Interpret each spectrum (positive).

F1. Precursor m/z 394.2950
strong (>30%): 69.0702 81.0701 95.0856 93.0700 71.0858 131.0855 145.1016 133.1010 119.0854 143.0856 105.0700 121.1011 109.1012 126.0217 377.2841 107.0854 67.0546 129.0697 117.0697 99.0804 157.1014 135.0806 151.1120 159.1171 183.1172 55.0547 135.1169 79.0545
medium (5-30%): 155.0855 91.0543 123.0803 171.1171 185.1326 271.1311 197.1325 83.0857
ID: Ion C23H40NO4+, likely [M+NH4]+ of C23H36O4; structure open. Eluted at 4.3 min.
Assigned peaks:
- 55.0547 C4H7+
- 67.0546 C5H7+
- 69.0702 C5H9+
- 71.0858 C5H11+
- 79.0545 C6H7+
- 81.0701 C6H9+
- 83.0857 C6H11+
- 91.0543 C7H7+
- 93.0700 C7H9+
- 95.0856 C7H11+
- 99.0804 C6H11O+
- 105.0700 C8H9+
- 107.0854 C8H11+
- 109.1012 C8H13+
- 117.0697 C9H9+
- 119.0854 C9H11+
- 121.1011 C9H13+
- 123.0803 C8H11O+
- 129.0697 C10H9+
- 131.0855 C10H11+
- 133.1010 C10H13+
- 135.0806 C9H11O+
- 135.1169 C10H15+
- 143.0856 C11H11+
- 145.1016 C11H13+
- 151.1120 C10H15O+
- 155.0855 C12H11+
- 157.1014 C12H13+
- 159.1171 C12H15+
- 171.1171 C13H15+
- 183.1172 C14H15+
- 185.1326 C14H17+
- 197.1325 C15H17+

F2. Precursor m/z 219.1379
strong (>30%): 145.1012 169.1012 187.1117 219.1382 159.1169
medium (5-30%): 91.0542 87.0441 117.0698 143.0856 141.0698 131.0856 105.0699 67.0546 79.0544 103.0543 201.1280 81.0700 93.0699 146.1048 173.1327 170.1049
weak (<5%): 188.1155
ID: Composition C14H19O2+; not identified further. Eluted at 4.4 min.
Assigned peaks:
- 67.0546 C5H7+
- 79.0544 C6H7+
- 81.0700 C6H9+
- 87.0441 C4H7O2+
- 91.0542 C7H7+
- 93.0699 C7H9+
- 103.0543 C8H7+
- 105.0699 C8H9+
- 117.0698 C9H9+
- 131.0856 C10H11+ loss of C4H8O2
- 141.0698 C11H9+ loss of C3H10O2
- 143.0856 C11H11+ loss of C3H8O2
- 145.1012 C11H13+ loss of C3H6O2
- 159.1169 C12H15+ loss of C2H4O2
- 169.1012 C13H13+ loss of CH6O2
- 173.1327 C13H17+ loss of CH2O2
- 187.1117 C13H15O+ loss of CH4O
- 201.1280 C14H17O+ loss of H2O
- 219.1382 precursor

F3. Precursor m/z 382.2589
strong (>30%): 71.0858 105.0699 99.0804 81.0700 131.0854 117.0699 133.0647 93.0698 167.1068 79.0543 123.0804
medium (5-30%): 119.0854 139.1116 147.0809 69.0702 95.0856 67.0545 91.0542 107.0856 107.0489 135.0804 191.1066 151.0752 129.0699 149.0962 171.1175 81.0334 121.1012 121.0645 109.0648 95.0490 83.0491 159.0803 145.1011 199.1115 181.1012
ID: Ion C21H36NO5+, likely [M+NH4]+ of C21H32O5; structure open. Eluted at 4.4 min.
Assigned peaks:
- 67.0545 C5H7+
- 69.0702 C5H9+
- 71.0858 C5H11+
- 79.0543 C6H7+
- 81.0334 C5H5O+
- 81.0700 C6H9+
- 83.0491 C5H7O+
- 91.0542 C7H7+
- 93.0698 C7H9+
- 95.0490 C6H7O+
- 95.0856 C7H11+
- 99.0804 C6H11O+
- 105.0699 C8H9+
- 107.0489 C7H7O+
- 107.0856 C8H11+
- 109.0648 C7H9O+
- 117.0699 C9H9+
- 119.0854 C9H11+
- 121.0645 C8H9O+
- 121.1012 C9H13+
- 123.0804 C8H11O+
- 129.0699 C10H9+
- 131.0854 C10H11+
- 133.0647 C9H9O+
- 135.0804 C9H11O+
- 139.1116 C9H15O+
- 145.1011 C11H13+
- 147.0809 C10H11O+
- 149.0962 C10H13O+
- 151.0752 C9H11O2+
- 159.0803 C11H11O+
- 167.1068 C10H15O2+
- 171.1175 C13H15+
- 181.1012 C14H13+
- 191.1066 C12H15O2+
- 199.1115 C14H15O+

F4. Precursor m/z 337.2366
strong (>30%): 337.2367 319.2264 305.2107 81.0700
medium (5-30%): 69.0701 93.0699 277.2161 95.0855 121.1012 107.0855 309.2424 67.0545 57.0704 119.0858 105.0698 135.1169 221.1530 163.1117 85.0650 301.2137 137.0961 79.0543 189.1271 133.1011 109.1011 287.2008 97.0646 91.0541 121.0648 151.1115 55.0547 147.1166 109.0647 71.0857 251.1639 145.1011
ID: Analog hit: FA 18:2;O3 | [M+H-2H2O]+ | delta +44.0262 | +C2H4O. Ion formula C20H33O4+. The scaffold is a hypothesis. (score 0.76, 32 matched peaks). Eluted at 4.4 min.
Assigned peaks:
- 55.0547 C4H7+
- 67.0545 C5H7+
- 69.0701 C5H9+
- 79.0543 C6H7+
- 81.0700 C6H9+
- 91.0541 C7H7+
- 93.0699 C7H9+
- 95.0855 C7H11+
- 97.0646 C6H9O+
- 105.0698 C8H9+
- 107.0855 C8H11+
- 109.0647 C7H9O+
- 109.1011 C8H13+
- 119.0858 C9H11+
- 121.0648 C8H9O+
- 121.1012 C9H13+
- 133.1011 C10H13+
- 135.1169 C10H15+
- 137.0961 C9H13O+
- 145.1011 C11H13+
- 147.1166 C11H15+
- 151.1115 C10H15O+
- 163.1117 C11H15O+
- 189.1271 C13H17O+
- 319.2264 C20H31O3+ loss of H2O
- 337.2367 precursor

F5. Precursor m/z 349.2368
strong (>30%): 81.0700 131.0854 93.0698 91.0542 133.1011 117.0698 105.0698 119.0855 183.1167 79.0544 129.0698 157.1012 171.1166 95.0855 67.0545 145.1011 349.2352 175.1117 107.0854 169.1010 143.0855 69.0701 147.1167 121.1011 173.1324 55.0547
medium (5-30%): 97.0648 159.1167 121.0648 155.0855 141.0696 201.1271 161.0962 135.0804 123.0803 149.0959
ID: Ion C21H33O4+, likely [M+H]+ of C21H32O4; structure open. Eluted at 4.5 min.
Assigned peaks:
- 55.0547 C4H7+
- 67.0545 C5H7+
- 69.0701 C5H9+
- 79.0544 C6H7+
- 81.0700 C6H9+
- 91.0542 C7H7+
- 93.0698 C7H9+
- 95.0855 C7H11+
- 97.0648 C6H9O+
- 105.0698 C8H9+
- 107.0854 C8H11+
- 117.0698 C9H9+
- 119.0855 C9H11+
- 121.0648 C8H9O+
- 121.1011 C9H13+
- 123.0803 C8H11O+
- 129.0698 C10H9+
- 131.0854 C10H11+
- 133.1011 C10H13+
- 135.0804 C9H11O+
- 141.0696 C11H9+
- 143.0855 C11H11+
- 145.1011 C11H13+
- 147.1167 C11H15+
- 149.0959 C10H13O+
- 155.0855 C12H11+
- 157.1012 C12H13+
- 159.1167 C12H15+
- 161.0962 C11H13O+
- 169.1010 C13H13+
- 171.1166 C13H15+
- 173.1324 C13H17+
- 175.1117 C12H15O+
- 183.1167 C14H15+
- 201.1271 C14H17O+
- 349.2352 precursor

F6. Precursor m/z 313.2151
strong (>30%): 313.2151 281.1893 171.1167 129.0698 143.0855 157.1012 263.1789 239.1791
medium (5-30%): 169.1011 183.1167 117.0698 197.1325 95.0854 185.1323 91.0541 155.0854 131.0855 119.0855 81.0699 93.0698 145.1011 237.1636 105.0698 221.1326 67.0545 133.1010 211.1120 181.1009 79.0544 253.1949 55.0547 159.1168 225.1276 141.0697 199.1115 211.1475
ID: Composition C21H29O2+; not identified further. Eluted at 4.5 min.
Assigned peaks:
- 55.0547 C4H7+
- 67.0545 C5H7+
- 79.0544 C6H7+
- 81.0699 C6H9+
- 91.0541 C7H7+
- 93.0698 C7H9+
- 95.0854 C7H11+
- 105.0698 C8H9+
- 117.0698 C9H9+
- 119.0855 C9H11+
- 129.0698 C10H9+
- 131.0855 C10H11+
- 133.1010 C10H13+
- 141.0697 C11H9+
- 143.0855 C11H11+
- 145.1011 C11H13+
- 155.0854 C12H11+
- 157.1012 C12H13+
- 159.1168 C12H15+
- 169.1011 C13H13+
- 171.1167 C13H15+
- 181.1009 C14H13+
- 183.1167 C14H15+
- 185.1323 C14H17+
- 197.1325 C15H17+
- 199.1115 C14H15O+
- 211.1120 C15H15O+
- 211.1475 C16H19+
- 225.1276 C16H17O+ loss of C5H12O
- 237.1636 C18H21+ loss of C3H8O2
- 239.1791 C18H23+ loss of C3H6O2
- 253.1949 C19H25+ loss of C2H4O2
- 263.1789 C20H23+ loss of CH6O2
- 281.1893 C20H25O+ loss of CH4O
- 313.2151 precursor

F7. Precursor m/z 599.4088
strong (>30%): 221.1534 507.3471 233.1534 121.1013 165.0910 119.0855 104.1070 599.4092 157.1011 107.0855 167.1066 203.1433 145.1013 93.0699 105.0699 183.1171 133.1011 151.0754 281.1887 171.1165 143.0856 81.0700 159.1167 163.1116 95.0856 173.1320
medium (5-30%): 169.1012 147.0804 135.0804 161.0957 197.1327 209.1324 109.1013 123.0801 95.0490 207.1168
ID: Composition C40H55O4+; not identified further. Eluted at 4.5 min.
Assigned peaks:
- 81.0700 C6H9+
- 93.0699 C7H9+
- 95.0490 C6H7O+
- 95.0856 C7H11+
- 105.0699 C8H9+
- 107.0855 C8H11+
- 109.1013 C8H13+
- 119.0855 C9H11+
- 121.1013 C9H13+
- 123.0801 C8H11O+
- 133.1011 C10H13+
- 135.0804 C9H11O+
- 143.0856 C11H11+
- 145.1013 C11H13+
- 147.0804 C10H11O+
- 151.0754 C9H11O2+
- 157.1011 C12H13+
- 159.1167 C12H15+
- 161.0957 C11H13O+
- 163.1116 C11H15O+
- 165.0910 C10H13O2+
- 167.1066 C10H15O2+
- 169.1012 C13H13+
- 171.1165 C13H15+
- 173.1320 C13H17+
- 183.1171 C14H15+
- 197.1327 C15H17+
- 203.1433 C14H19O+
- 207.1168 C16H15+
- 209.1324 C16H17+
- 221.1534 C14H21O2+
- 233.1534 C15H21O2+
- 281.1887 C20H25O+
- 507.3471 C33H47O4+ loss of C7H8
- 599.4092 precursor

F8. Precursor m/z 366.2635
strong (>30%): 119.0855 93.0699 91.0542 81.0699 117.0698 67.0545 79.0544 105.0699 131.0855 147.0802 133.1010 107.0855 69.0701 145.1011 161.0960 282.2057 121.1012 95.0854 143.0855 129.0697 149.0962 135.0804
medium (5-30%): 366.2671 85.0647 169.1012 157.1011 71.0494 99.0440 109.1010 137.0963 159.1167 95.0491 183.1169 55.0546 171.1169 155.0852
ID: Composition C21H36NO4+; not identified further. Eluted at 4.5 min.
Assigned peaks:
- 55.0546 C4H7+
- 67.0545 C5H7+
- 69.0701 C5H9+
- 71.0494 C4H7O+
- 79.0544 C6H7+
- 81.0699 C6H9+
- 85.0647 C5H9O+
- 91.0542 C7H7+
- 93.0699 C7H9+
- 95.0491 C6H7O+
- 95.0854 C7H11+
- 99.0440 C5H7O2+
- 105.0699 C8H9+
- 107.0855 C8H11+
- 109.1010 C8H13+
- 117.0698 C9H9+
- 119.0855 C9H11+
- 121.1012 C9H13+
- 129.0697 C10H9+
- 131.0855 C10H11+
- 133.1010 C10H13+
- 135.0804 C9H11O+
- 137.0963 C9H13O+
- 143.0855 C11H11+
- 145.1011 C11H13+
- 147.0802 C10H11O+
- 149.0962 C10H13O+
- 155.0852 C12H11+
- 157.1011 C12H13+
- 159.1167 C12H15+
- 161.0960 C11H13O+
- 169.1012 C13H13+
- 171.1169 C13H15+
- 183.1169 C14H15+
- 282.2057 C16H28NO3+ loss of C5H8O
- 366.2671 precursor

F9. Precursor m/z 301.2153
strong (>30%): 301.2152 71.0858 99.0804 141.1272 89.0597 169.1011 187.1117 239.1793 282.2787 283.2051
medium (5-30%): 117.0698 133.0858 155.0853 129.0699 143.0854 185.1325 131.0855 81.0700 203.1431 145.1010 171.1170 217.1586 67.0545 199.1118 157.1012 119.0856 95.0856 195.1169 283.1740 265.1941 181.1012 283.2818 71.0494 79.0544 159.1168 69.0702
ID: Composition C20H29O2+; not identified further. Eluted at 4.6 min.
Assigned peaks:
- 67.0545 C5H7+
- 69.0702 C5H9+
- 71.0494 C4H7O+
- 71.0858 C5H11+
- 79.0544 C6H7+
- 81.0700 C6H9+
- 95.0856 C7H11+
- 99.0804 C6H11O+
- 117.0698 C9H9+
- 119.0856 C9H11+
- 129.0699 C10H9+
- 131.0855 C10H11+
- 141.1272 C9H17O+
- 143.0854 C11H11+
- 145.1010 C11H13+
- 155.0853 C12H11+
- 157.1012 C12H13+
- 159.1168 C12H15+
- 169.1011 C13H13+
- 171.1170 C13H15+
- 185.1325 C14H17+
- 187.1117 C13H15O+
- 199.1118 C14H15O+
- 203.1431 C14H19O+ loss of C6H10O
- 217.1586 C15H21O+ loss of C5H8O
- 239.1793 C18H23+ loss of C2H6O2
- 265.1941 C20H25+ loss of 2 H2O
- 283.2051 C20H27O+ loss of H2O
- 301.2152 precursor

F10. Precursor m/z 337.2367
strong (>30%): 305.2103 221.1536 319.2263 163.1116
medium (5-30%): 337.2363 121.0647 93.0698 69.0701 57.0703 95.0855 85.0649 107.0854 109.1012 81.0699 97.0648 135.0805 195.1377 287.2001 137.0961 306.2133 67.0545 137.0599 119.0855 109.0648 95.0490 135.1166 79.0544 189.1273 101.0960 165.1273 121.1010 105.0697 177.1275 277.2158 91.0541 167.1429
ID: Composition C20H33O4+; not identified further. Eluted at 4.6 min.
Assigned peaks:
- 57.0703 C4H9+
- 67.0545 C5H7+
- 69.0701 C5H9+
- 79.0544 C6H7+
- 81.0699 C6H9+
- 85.0649 C5H9O+
- 91.0541 C7H7+
- 93.0698 C7H9+
- 95.0490 C6H7O+
- 95.0855 C7H11+
- 97.0648 C6H9O+
- 101.0960 C6H13O+
- 105.0697 C8H9+
- 107.0854 C8H11+
- 109.0648 C7H9O+
- 109.1012 C8H13+
- 119.0855 C9H11+
- 121.0647 C8H9O+
- 121.1010 C9H13+
- 135.0805 C9H11O+
- 135.1166 C10H15+
- 137.0599 C8H9O2+
- 137.0961 C9H13O+
- 163.1116 C11H15O+
- 165.1273 C11H17O+
- 167.1429 C11H19O+
- 177.1275 C12H17O+
- 189.1273 C13H17O+
- 195.1377 C12H19O2+
- 221.1536 C14H21O2+
- 277.2158 C18H29O2+ loss of C2H4O2
- 287.2001 C19H27O2+ loss of CH6O2
- 305.2103 C19H29O3+ loss of CH4O
- 319.2263 C20H31O3+ loss of H2O
- 337.2363 precursor

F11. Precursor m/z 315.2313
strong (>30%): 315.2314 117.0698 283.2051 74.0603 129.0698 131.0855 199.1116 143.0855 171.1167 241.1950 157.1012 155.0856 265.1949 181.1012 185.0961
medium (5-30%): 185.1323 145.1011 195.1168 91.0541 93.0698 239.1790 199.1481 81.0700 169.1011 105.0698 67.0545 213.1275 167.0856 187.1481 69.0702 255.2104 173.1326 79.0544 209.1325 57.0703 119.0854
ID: Composition C21H31O2+; not identified further. Eluted at 4.6 min.
Assigned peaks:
- 57.0703 C4H9+
- 67.0545 C5H7+
- 69.0702 C5H9+
- 79.0544 C6H7+
- 81.0700 C6H9+
- 91.0541 C7H7+
- 93.0698 C7H9+
- 105.0698 C8H9+
- 117.0698 C9H9+
- 119.0854 C9H11+
- 129.0698 C10H9+
- 131.0855 C10H11+
- 143.0855 C11H11+
- 145.1011 C11H13+
- 155.0856 C12H11+
- 157.1012 C12H13+
- 167.0856 C13H11+
- 169.1011 C13H13+
- 171.1167 C13H15+
- 173.1326 C13H17+
- 185.0961 C13H13O+
- 185.1323 C14H17+
- 187.1481 C14H19+
- 199.1116 C14H15O+
- 199.1481 C15H19+
- 213.1275 C15H17O+
- 239.1790 C18H23+ loss of C3H8O2
- 241.1950 C18H25+ loss of C3H6O2
- 255.2104 C19H27+ loss of C2H4O2
- 265.1949 C20H25+ loss of CH6O2
- 283.2051 C20H27O+ loss of CH4O
- 315.2314 precursor

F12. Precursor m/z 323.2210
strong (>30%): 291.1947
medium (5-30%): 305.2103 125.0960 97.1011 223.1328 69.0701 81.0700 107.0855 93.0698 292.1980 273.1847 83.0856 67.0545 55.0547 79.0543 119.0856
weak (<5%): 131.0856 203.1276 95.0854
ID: Composition C19H31O4+; not identified further. Eluted at 4.6 min.
Assigned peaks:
- 55.0547 C4H7+
- 67.0545 C5H7+
- 69.0701 C5H9+
- 79.0543 C6H7+
- 81.0700 C6H9+
- 83.0856 C6H11+
- 93.0698 C7H9+
- 95.0854 C7H11+
- 97.1011 C7H13+
- 107.0855 C8H11+
- 119.0856 C9H11+
- 125.0960 C8H13O+
- 131.0856 C10H11+
- 203.1276 C10H19O4+
- 223.1328 C13H19O3+
- 273.1847 C18H25O2+ loss of CH6O2
- 291.1947 C18H27O3+ loss of CH4O
- 305.2103 C19H29O3+ loss of H2O

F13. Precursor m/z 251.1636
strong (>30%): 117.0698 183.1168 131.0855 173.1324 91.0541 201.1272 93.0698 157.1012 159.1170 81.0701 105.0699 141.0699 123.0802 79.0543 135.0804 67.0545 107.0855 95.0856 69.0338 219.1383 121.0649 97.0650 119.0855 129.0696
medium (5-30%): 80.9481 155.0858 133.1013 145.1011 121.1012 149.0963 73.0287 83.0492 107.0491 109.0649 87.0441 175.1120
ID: Composition C15H23O3+; not identified further. Eluted at 4.6 min.
Assigned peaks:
- 67.0545 C5H7+
- 69.0338 C4H5O+
- 73.0287 C3H5O2+
- 79.0543 C6H7+
- 81.0701 C6H9+
- 83.0492 C5H7O+
- 87.0441 C4H7O2+
- 91.0541 C7H7+
- 93.0698 C7H9+
- 95.0856 C7H11+
- 97.0650 C6H9O+
- 105.0699 C8H9+
- 107.0491 C7H7O+
- 107.0855 C8H11+
- 109.0649 C7H9O+
- 117.0698 C9H9+
- 119.0855 C9H11+
- 121.0649 C8H9O+
- 121.1012 C9H13+
- 123.0802 C8H11O+
- 129.0696 C10H9+
- 131.0855 C10H11+
- 133.1013 C10H13+
- 135.0804 C9H11O+
- 145.1011 C11H13+
- 149.0963 C10H13O+
- 155.0858 C12H11+ loss of C3H12O3
- 157.1012 C12H13+ loss of C3H10O3
- 159.1170 C12H15+ loss of C3H8O3
- 173.1324 C13H17+ loss of C2H6O3
- 175.1120 C12H15O+ loss of C3H8O2
- 183.1168 C14H15+ loss of CH8O3
- 201.1272 C14H17O+ loss of CH6O2
- 219.1383 C14H19O2+ loss of CH4O

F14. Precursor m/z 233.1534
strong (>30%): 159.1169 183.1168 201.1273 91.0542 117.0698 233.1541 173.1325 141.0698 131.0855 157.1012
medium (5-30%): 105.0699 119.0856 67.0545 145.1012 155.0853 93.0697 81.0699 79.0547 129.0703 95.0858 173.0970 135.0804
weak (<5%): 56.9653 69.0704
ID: Composition C15H21O2+; not identified further. Eluted at 4.7 min.
Assigned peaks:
- 67.0545 C5H7+
- 69.0704 C5H9+
- 79.0547 C6H7+
- 81.0699 C6H9+
- 91.0542 C7H7+
- 93.0697 C7H9+
- 95.0858 C7H11+
- 105.0699 C8H9+
- 117.0698 C9H9+
- 119.0856 C9H11+
- 129.0703 C10H9+
- 131.0855 C10H11+
- 135.0804 C9H11O+ loss of C6H10O
- 145.1012 C11H13+ loss of C4H8O2
- 155.0853 C12H11+ loss of C3H10O2
- 157.1012 C12H13+ loss of C3H8O2
- 159.1169 C12H15+ loss of C3H6O2
- 173.0970 C12H13O+ loss of C3H8O
- 173.1325 C13H17+ loss of C2H4O2
- 183.1168 C14H15+ loss of CH6O2
- 201.1273 C14H17O+ loss of CH4O
- 233.1541 precursor

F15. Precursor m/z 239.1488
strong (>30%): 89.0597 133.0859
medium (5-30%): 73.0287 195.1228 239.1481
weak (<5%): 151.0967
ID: Composition C10H23O6+; not identified further. Likely class: Organooxygen compounds. Eluted at 4.7 min.
Assigned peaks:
- 73.0287 C3H5O2+
- 89.0597 C4H9O2+
- 133.0859 C6H13O3+
- 151.0967 C6H15O4+ loss of C4H8O2
- 195.1228 C8H19O5+ loss of C2H4O
- 239.1481 precursor

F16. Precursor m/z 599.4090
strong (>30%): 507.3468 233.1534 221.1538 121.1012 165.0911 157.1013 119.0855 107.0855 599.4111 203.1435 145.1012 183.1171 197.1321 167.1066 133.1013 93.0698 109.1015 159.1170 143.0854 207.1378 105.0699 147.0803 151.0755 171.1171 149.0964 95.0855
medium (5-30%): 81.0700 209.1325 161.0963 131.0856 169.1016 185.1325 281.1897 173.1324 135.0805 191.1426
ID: Best ion formula, uncertain: C40H55O4+. Eluted at 4.7 min.
Assigned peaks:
- 81.0700 C6H9+
- 93.0698 C7H9+
- 95.0855 C7H11+
- 105.0699 C8H9+
- 107.0855 C8H11+
- 109.1015 C8H13+
- 119.0855 C9H11+
- 121.1012 C9H13+
- 131.0856 C10H11+
- 133.1013 C10H13+
- 135.0805 C9H11O+
- 143.0854 C11H11+
- 145.1012 C11H13+
- 147.0803 C10H11O+
- 149.0964 C10H13O+
- 151.0755 C9H11O2+
- 157.1013 C12H13+
- 159.1170 C12H15+
- 161.0963 C11H13O+
- 165.0911 C10H13O2+
- 167.1066 C10H15O2+
- 169.1016 C13H13+
- 171.1171 C13H15+
- 173.1324 C13H17+
- 183.1171 C14H15+
- 185.1325 C14H17+
- 191.1426 C13H19O+
- 197.1321 C15H17+
- 203.1435 C14H19O+
- 207.1378 C13H19O2+
- 209.1325 C16H17+
- 221.1538 C14H21O2+
- 233.1534 C15H21O2+
- 281.1897 C20H25O+
- 507.3468 C33H47O4+ loss of C7H8
- 599.4111 precursor

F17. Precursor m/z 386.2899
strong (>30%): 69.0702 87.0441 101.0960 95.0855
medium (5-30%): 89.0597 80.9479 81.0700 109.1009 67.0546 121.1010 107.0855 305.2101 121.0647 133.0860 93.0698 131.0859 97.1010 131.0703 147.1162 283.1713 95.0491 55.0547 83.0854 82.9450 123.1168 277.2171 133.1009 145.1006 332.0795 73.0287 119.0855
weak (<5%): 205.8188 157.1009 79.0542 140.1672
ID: Ion C21H40NO5+, likely [M+NH4]+ of C21H36O5; structure open. Eluted at 4.7 min.
Assigned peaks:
- 55.0547 C4H7+
- 67.0546 C5H7+
- 69.0702 C5H9+
- 73.0287 C3H5O2+
- 79.0542 C6H7+
- 81.0700 C6H9+
- 83.0854 C6H11+
- 87.0441 C4H7O2+
- 93.0698 C7H9+
- 95.0491 C6H7O+
- 95.0855 C7H11+
- 97.1010 C7H13+
- 101.0960 C6H13O+
- 107.0855 C8H11+
- 109.1009 C8H13+
- 119.0855 C9H11+
- 121.0647 C8H9O+
- 121.1010 C9H13+
- 123.1168 C9H15+
- 131.0703 C6H11O3+
- 131.0859 C10H11+
- 133.1009 C10H13+
- 145.1006 C11H13+
- 147.1162 C11H15+
- 157.1009 C12H13+
- 277.2171 C18H29O2+
- 305.2101 C19H29O3+ loss of C2H11NO2

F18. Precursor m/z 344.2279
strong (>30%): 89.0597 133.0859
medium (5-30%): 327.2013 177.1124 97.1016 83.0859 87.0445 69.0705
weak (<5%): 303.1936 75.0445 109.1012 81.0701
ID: heptaethylene glycol, OCCOCCOCCOCCOCCOCCOCCO; C14H30O8, [M+NH4]+. No standard was run. Likely class: Organooxygen compounds. Eluted at 4.7 min.
Candidates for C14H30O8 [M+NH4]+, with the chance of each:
- heptaethylene glycol, OCCOCCOCCOCCOCCOCCOCCO 93%
- not listed 7%
Assigned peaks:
- 69.0705 C5H9+
- 75.0445 C3H7O2+
- 81.0701 C6H9+
- 83.0859 C6H11+
- 87.0445 C4H7O2+
- 89.0597 C4H9O2+ (*CCOCCO)
- 97.1016 C7H13+
- 109.1012 C8H13+
- 133.0859 C6H13O3+ (*CCOCCOCCO)
- 177.1124 C8H17O4+ (*CCOCCOCCOCCO)
- 327.2013 C14H31O8+ loss of NH3

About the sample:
Source given for the study: environmental samples
Mass spectrometer: Q Exactive
Preparation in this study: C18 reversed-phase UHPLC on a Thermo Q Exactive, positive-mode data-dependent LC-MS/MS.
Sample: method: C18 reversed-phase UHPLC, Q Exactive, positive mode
Study: EMP 500 Metabolomics
Keywords: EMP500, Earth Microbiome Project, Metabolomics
